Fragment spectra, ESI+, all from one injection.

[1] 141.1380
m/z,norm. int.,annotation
70.0651,8,C4H8N+ (C4H9N lost)
72.0808,2,
84.0806,2,
86.0965,2,
96.0808,45,C6H10N+ (C2H7N lost)
97.0760,23,C5H9N2+ (C3H8 lost)
98.0964,42,C6H12N+ (C2H5N lost)
99.0915,1,
100.1120,9,C6H14N+ (C2H3N lost)
111.0917,14,C6H11N2+ (C2H6 lost)
112.0995,92,
113.1073,5,C6H13N2+ (C2H4 lost)
124.1121,100,C8H14N+ (NH3 lost)
136.0054,1,
141.1386,95,C8H17N2+ (precursor)
Annotation: C8H17N2+; most likely C8H16N2 as [M+H]+. No structure assigned. (p = 0.98). Elutes at 59.5 min.

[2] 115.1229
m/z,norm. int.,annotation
52.9495,2,
53.0763,2,
62.9926,2,
72.0808,40,C4H10N+ (C2H5N lost)
73.0842,7,
85.0759,8,C4H9N2+ (C2H6 lost)
86.0838,85,
87.0917,29,C4H11N2+ (C2H4 lost)
91.9217,2,
95.8725,2,
98.0964,100,C6H12N+ (NH3 lost)
109.9150,2,
Annotation: C6H15N2+; most likely C6H14N2 as [M+H]+. No structure assigned. (p = 0.97). Elutes at 58.6 min.

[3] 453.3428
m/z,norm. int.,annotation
209.1649,34,C12H21N2O+
210.1488,7,C12H20NO2+
210.1680,2,
226.1914,11,C12H24N3O+
227.1753,1,
228.1596,2,
309.2534,1,
325.2961,1,
326.2801,3,
335.2441,2,
336.2281,23,C18H30N3O3+ (C6H15NO lost)
337.2315,3,
343.3065,2,
417.3225,5,C24H41N4O2+ (2 H2O lost)
418.3259,1,
435.3330,100,C24H43N4O3+ (H2O lost)
436.3365,31,
453.3437,8,C24H45N4O4+ (precursor)
Annotation: Composition C24H45N4O4+; not identified further. Likely class: Lactams. (p = 1.00). Elutes at 59.0 min.

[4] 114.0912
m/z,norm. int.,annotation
55.9646,2,
70.0651,6,C4H8N+ (C2H4O lost)
72.0807,100,C4H10N+ (C2H2O lost)
86.0600,6,C4H8NO+ (C2H4 lost)
86.0964,6,C5H12N+ (CO lost)
95.0586,2,
96.0807,74,C6H10N+ (H2O lost)
97.0841,52,
100.1306,2,
Annotation: C6H12NO+; most likely C6H11NO as [M+H]+. No structure assigned. (p = 0.96). Elutes at 59.1 min.

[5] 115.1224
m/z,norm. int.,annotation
53.8975,2,
54.9954,2,
63.0845,2,
70.9261,2,
72.0807,42,C4H10N+ (C2H5N lost)
73.0840,8,
85.0227,2,
85.0760,5,C4H9N2+ (C2H6 lost)
86.0838,59,
87.0916,24,C4H11N2+ (C2H4 lost)
96.0810,3,
98.0964,100,C6H12N+ (NH3 lost)
109.0953,2,
113.0776,2,
Annotation: C6H15N2+; most likely C6H14N2 as [M+H]+. No structure assigned. (p = 0.97). Elutes at 59.8 min.

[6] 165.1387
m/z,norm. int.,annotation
63.0705,1,
78.9929,1,
83.0855,6,C6H11+ (C4H6N2 lost)
92.8664,1,
108.0808,5,C7H10N+ (C3H7N lost)
111.0916,4,C6H11N2+ (C4H6 lost)
122.0964,16,C8H12N+ (C2H5N lost)
123.0284,1,
123.0916,4,C7H11N2+ (C3H6 lost)
124.1122,12,C8H14N+ (C2H3N lost)
135.0921,2,
137.0651,2,
137.1074,76,C8H13N2+ (C2H4 lost)
144.0320,1,
148.1123,2,
149.1597,1,
159.0821,1,
165.1386,100,C10H17N2+ (precursor)
Annotation: C10H17N2+; most likely C10H16N2 as [M+H]+. No structure assigned. (p = 0.89). Elutes at 59.2 min.

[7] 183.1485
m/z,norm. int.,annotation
72.0807,2,
98.0965,2,
105.0335,5,
111.0917,34,C6H11N2+ (C4H8O lost)
112.0758,2,
112.0950,6,
124.1122,2,
125.1073,6,C7H13N2+ (C3H6O lost)
137.1075,5,C8H13N2+ (C2H6O lost)
137.9643,1,
138.0914,16,C8H12NO+ (C2H7N lost)
138.1153,2,
139.1231,55,C8H15N2+ (C2H4O lost)
140.1071,3,
140.1306,7,
165.1387,86,C10H17N2+ (H2O lost)
166.1225,3,
183.1493,100,C10H19N2O+ (precursor)
Annotation: Composition C10H19N2O+; not identified further. (p = 1.00). Elutes at 59.3 min.

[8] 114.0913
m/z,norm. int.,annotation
51.0757,1,
70.0652,3,
72.0807,100,C4H10N+ (C2H2O lost)
78.8757,1,
82.8674,2,
86.0600,6,C4H8NO+ (C2H4 lost)
86.0964,5,C5H12N+ (CO lost)
91.9338,1,
96.0808,54,C6H10N+ (H2O lost)
97.0841,52,
Annotation: C6H12NO+; most likely C6H11NO as [M+H]+. No structure assigned. (p = 0.96). Elutes at 58.5 min.

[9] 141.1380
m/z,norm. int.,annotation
70.0651,10,C4H8N+ (C4H9N lost)
72.0808,2,
84.0807,2,
86.0964,1,
96.0808,43,C6H10N+ (C2H7N lost)
97.0761,24,C5H9N2+ (C3H8 lost)
98.0965,38,C6H12N+ (C2H5N lost)
99.0918,1,
100.1121,7,C6H14N+ (C2H3N lost)
111.0917,15,C6H11N2+ (C2H6 lost)
112.0996,100,
113.1073,3,
124.1122,99,C8H14N+ (NH3 lost)
141.1387,55,C8H17N2+ (precursor)
Annotation: C8H17N2+; most likely C8H16N2 as [M+H]+. No structure assigned. (p = 0.98). Elutes at 60.1 min.

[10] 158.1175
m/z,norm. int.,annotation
71.0490,1,
72.0807,5,C4H10N+ (C4H6O2 lost)
86.0598,2,
88.0757,2,
98.0965,1,
100.0756,28,C5H10NO+ (C3H6O lost)
113.0597,2,
113.1073,7,
114.0913,100,C6H12NO+ (C2H4O lost)
114.1106,14,
116.0705,1,
122.0964,1,
123.0806,2,
140.1070,47,C8H14NO+ (H2O lost)
141.0910,21,C8H13O2+ (NH3 lost)
Annotation: C8H16NO2+; most likely C8H15NO2 as [M+H]+. No structure assigned. (p = 0.88). Elutes at 59.0 min.

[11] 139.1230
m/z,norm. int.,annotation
77.8876,4,
96.0809,10,C6H10N+ (C2H5N lost)
97.0760,52,C5H9N2+ (C3H6 lost)
98.0965,59,C6H12N+ (C2H3N lost)
111.0917,100,C6H11N2+ (C2H4 lost)
113.1045,4,
122.0965,22,C8H12N+ (NH3 lost)
124.0995,32,
139.1231,58,C8H15N2+ (precursor)
Annotation: Composition C8H15N2+; not identified further. (p = 1.00). Elutes at 59.6 min.

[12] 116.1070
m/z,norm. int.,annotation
58.0196,3,
72.0807,100,C4H10N+ (C2H4O lost)
86.0843,5,
87.0870,8,
98.0964,84,C6H12N+ (H2O lost)
99.0995,13,
114.1391,3,
Annotation: Composition C6H14NO+; not identified further. (p = 1.00). Elutes at 59.4 min.

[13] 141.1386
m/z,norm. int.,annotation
70.0651,9,C4H8N+ (C4H9N lost)
72.0807,2,
84.0807,2,
86.0964,2,
96.0808,43,C6H10N+ (C2H7N lost)
97.0760,22,C5H9N2+ (C3H8 lost)
98.0964,38,C6H12N+ (C2H5N lost)
100.1121,8,C6H14N+ (C2H3N lost)
111.0917,14,C6H11N2+ (C2H6 lost)
112.0995,97,
113.1073,3,
124.1121,100,C8H14N+ (NH3 lost)
126.1151,1,
141.1387,45,C8H17N2+ (precursor)
Annotation: C8H17N2+; most likely C8H16N2 as [M+H]+. No structure assigned. (p = 0.98). Elutes at 59.0 min.

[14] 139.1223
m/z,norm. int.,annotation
51.9139,4,
52.9024,5,
52.9170,4,
53.0524,5,
80.9032,5,
91.9599,4,
97.0759,55,C5H9N2+ (C3H6 lost)
98.0963,67,C6H12N+ (C2H3N lost)
111.0917,100,C6H11N2+ (C2H4 lost)
122.0964,25,C8H12N+ (NH3 lost)
124.0995,45,
139.1230,71,C8H15N2+ (precursor)
Annotation: Composition C8H15N2+; not identified further. (p = 1.00). Elutes at 59.4 min.

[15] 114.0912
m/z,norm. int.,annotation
52.9581,2,
56.0088,1,
59.9261,1,
64.9536,2,
66.0896,2,
68.9921,1,
70.0651,6,C4H8N+ (C2H4O lost)
72.0807,100,C4H10N+ (C2H2O lost)
86.0600,5,C4H8NO+ (C2H4 lost)
86.0964,5,C5H12N+ (CO lost)
96.0807,55,C6H10N+ (H2O lost)
97.0841,42,
Annotation: Composition C6H12NO+; not identified further. (p = 1.00). Elutes at 60.1 min.

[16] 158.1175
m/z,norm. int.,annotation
72.0808,4,
86.0601,1,
88.0757,2,
98.0964,1,
100.0757,19,C5H10NO+ (C3H6O lost)
113.0596,2,
113.1073,5,
114.0914,100,C6H12NO+ (C2H4O lost)
122.0965,1,
140.1071,46,C8H14NO+ (H2O lost)
141.0911,15,C8H13O2+ (NH3 lost)
Annotation: C8H16NO2+; most likely C8H15NO2 as [M+H]+. No structure assigned. (p = 0.88). Elutes at 60.2 min.

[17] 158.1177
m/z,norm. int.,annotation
71.0490,1,
72.0807,5,C4H10N+ (C4H6O2 lost)
86.0600,2,
88.0757,3,
98.0965,2,
99.0441,1,
100.0757,31,C5H10NO+ (C3H6O lost)
113.0597,2,
113.1073,8,
114.0914,100,C6H12NO+ (C2H4O lost)
114.1107,15,
116.0705,2,
122.0964,1,
123.0804,1,
140.1070,46,C8H14NO+ (H2O lost)
141.0910,25,C8H13O2+ (NH3 lost)
Annotation: C8H16NO2+; most likely C8H15NO2 as [M+H]+. No structure assigned. (p = 0.88). Elutes at 58.5 min.

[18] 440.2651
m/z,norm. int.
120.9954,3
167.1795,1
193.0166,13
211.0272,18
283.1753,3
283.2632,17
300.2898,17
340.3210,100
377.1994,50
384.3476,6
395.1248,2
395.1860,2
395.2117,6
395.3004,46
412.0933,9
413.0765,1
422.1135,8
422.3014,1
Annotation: Unknown. Elutes at 59.5 min.

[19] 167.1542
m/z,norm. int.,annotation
112.1122,1,
122.0964,3,C8H12N+ (C2H7N lost)
124.1121,2,C8H14N+ (C2H5N lost)
126.1277,6,C8H16N+ (C2H3N lost)
138.1152,2,
139.1230,14,C8H15N2+ (C2H4 lost)
152.1307,1,
167.1543,100,C10H19N2+ (precursor)
Annotation: Composition C10H19N2+; not identified further. (p = 1.00). Elutes at 59.0 min.

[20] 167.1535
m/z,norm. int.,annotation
112.1120,1,
122.0965,3,C8H12N+ (C2H7N lost)
124.1122,2,C8H14N+ (C2H5N lost)
126.1278,6,C8H16N+ (C2H3N lost)
138.1151,1,
139.1231,13,C8H15N2+ (C2H4 lost)
152.1308,1,
167.1543,100,C10H19N2+ (precursor)
Annotation: Composition C10H19N2+; not identified further. (p = 1.00). Elutes at 60.1 min.

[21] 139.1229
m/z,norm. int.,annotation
61.9227,5,
83.0117,5,
88.9132,5,
96.0807,8,C6H10N+ (C2H5N lost)
97.0760,54,C5H9N2+ (C3H6 lost)
98.0964,65,C6H12N+ (C2H3N lost)
101.0373,4,
111.0916,100,C6H11N2+ (C2H4 lost)
122.0963,29,C8H12N+ (NH3 lost)
124.0994,44,
139.1230,67,C8H15N2+ (precursor)
Annotation: Composition C8H15N2+; not identified further. (p = 1.00). Elutes at 58.9 min.

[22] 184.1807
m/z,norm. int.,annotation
77.0297,3,
96.0807,23,C6H10N+ (C4H12N2 lost)
98.0965,26,C6H12N+ (C4H10N2 lost)
111.0918,4,
112.0951,3,
113.1073,82,C6H13N2+ (C4H9N lost)
125.1082,4,C7H13N2+ (C3H9N lost)
125.8766,3,
126.1277,15,C8H16N+ (C2H6N2 lost)
139.1230,100,C8H15N2+ (C2H7N lost)
140.1069,20,
140.1262,6,
141.1385,9,C8H17N2+ (C2H5N lost)
156.1382,13,
165.1384,7,
166.1222,10,
166.1420,17,
167.1543,44,C10H19N2+ (NH3 lost)
Annotation: Composition C10H22N3+; not identified further. (p = 1.00). Elutes at 58.8 min.

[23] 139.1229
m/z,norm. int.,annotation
53.9279,5,
60.0475,4,
61.0307,5,
65.0550,4,
77.0984,5,
89.9373,5,
96.0814,12,C6H10N+ (C2H5N lost)
97.0765,40,C5H9N2+ (C3H6 lost)
98.0968,55,C6H12N+ (C2H3N lost)
111.0922,100,C6H11N2+ (C2H4 lost)
122.0969,15,C8H12N+ (NH3 lost)
124.1001,23,
139.1237,71,C8H15N2+ (precursor)
Annotation: Composition C8H15N2+; not identified further. (p = 1.00). Elutes at 60.2 min.

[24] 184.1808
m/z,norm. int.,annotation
96.0807,20,C6H10N+ (C4H12N2 lost)
98.0964,24,C6H12N+ (C4H10N2 lost)
111.0915,4,C6H11N2+ (C4H11N lost)
112.0945,3,
113.1073,67,C6H13N2+ (C4H9N lost)
126.1277,17,C8H16N+ (C2H6N2 lost)
138.0915,3,
139.0944,6,
139.1230,100,C8H15N2+ (C2H7N lost)
140.1070,17,
140.1264,11,
141.1384,9,C8H17N2+ (C2H5N lost)
147.9104,3,
156.1382,23,
165.1385,10,
166.1227,9,
166.1421,23,
167.1542,49,C10H19N2+ (NH3 lost)
Annotation: Composition C10H22N3+; not identified further. (p = 1.00). Elutes at 59.3 min.

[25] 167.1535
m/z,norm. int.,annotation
122.0964,3,C8H12N+ (C2H7N lost)
124.1121,2,C8H14N+ (C2H5N lost)
126.1278,6,C8H16N+ (C2H3N lost)
138.1153,1,
139.1231,14,C8H15N2+ (C2H4 lost)
152.1307,1,
167.1543,100,C10H19N2+ (precursor)
Annotation: Composition C10H19N2+; not identified further. (p = 1.00). Elutes at 59.5 min.

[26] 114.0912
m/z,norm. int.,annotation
57.9592,2,
70.0650,5,C4H8N+ (C2H4O lost)
71.9701,2,
72.0808,100,C4H10N+ (C2H2O lost)
79.8873,2,
86.0601,5,C4H8NO+ (C2H4 lost)
86.0964,6,C5H12N+ (CO lost)
89.8885,2,
96.0808,78,C6H10N+ (H2O lost)
97.0842,58,
103.1037,2,
109.1475,2,
Annotation: C6H12NO+; most likely C6H11NO as [M+H]+. No structure assigned. (p = 0.96). Elutes at 59.6 min.

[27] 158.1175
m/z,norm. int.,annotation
72.0807,4,
86.0600,2,
88.0756,2,
98.0966,1,
100.0757,19,C5H10NO+ (C3H6O lost)
113.0599,1,
113.1073,6,
114.0914,100,C6H12NO+ (C2H4O lost)
116.0705,1,
122.0963,1,
140.1071,41,C8H14NO+ (H2O lost)
141.0911,17,C8H13O2+ (NH3 lost)
Annotation: C8H16NO2+; most likely C8H15NO2 as [M+H]+. No structure assigned. (p = 0.88). Elutes at 59.6 min.

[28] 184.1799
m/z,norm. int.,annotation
96.0808,26,C6H10N+ (C4H12N2 lost)
98.0965,28,C6H12N+ (C4H10N2 lost)
99.9736,3,
112.0952,7,
113.1074,89,C6H13N2+ (C4H9N lost)
114.0913,4,
115.1228,4,
126.1278,19,C8H16N+ (C2H6N2 lost)
139.1231,100,C8H15N2+ (C2H7N lost)
140.1071,15,
140.1264,12,
141.1388,8,C8H17N2+ (C2H5N lost)
156.1383,17,
165.1385,6,
166.1228,11,
166.1420,21,
167.1544,36,C10H19N2+ (NH3 lost)
182.0215,3,
Annotation: Composition C10H22N3+; not identified further. (p = 1.00). Elutes at 59.7 min.

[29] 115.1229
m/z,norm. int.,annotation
56.9479,2,
58.9159,2,
70.0653,2,
71.9069,2,
72.0807,42,C4H10N+ (C2H5N lost)
73.0676,2,
73.0841,5,
85.0759,5,C4H9N2+ (C2H6 lost)
86.0838,59,
87.0916,26,C4H11N2+ (C2H4 lost)
90.0915,1,
98.0964,100,C6H12N+ (NH3 lost)
98.8986,1,
Annotation: C6H15N2+; most likely C6H14N2 as [M+H]+. No structure assigned. (p = 0.97). Elutes at 59.2 min.

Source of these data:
Source given for the study: environmental samples
Instrument: LTQ Orbitrap Velos Pro
Study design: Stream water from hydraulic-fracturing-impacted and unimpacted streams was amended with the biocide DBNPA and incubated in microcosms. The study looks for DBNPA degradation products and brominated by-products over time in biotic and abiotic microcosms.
Run details: setting: West Elk stream; health: hydraulic fracturing unimpacted; time: day 0; microcosm type: abiotic; treatment: DBNPA biocide; material: stream water
Study: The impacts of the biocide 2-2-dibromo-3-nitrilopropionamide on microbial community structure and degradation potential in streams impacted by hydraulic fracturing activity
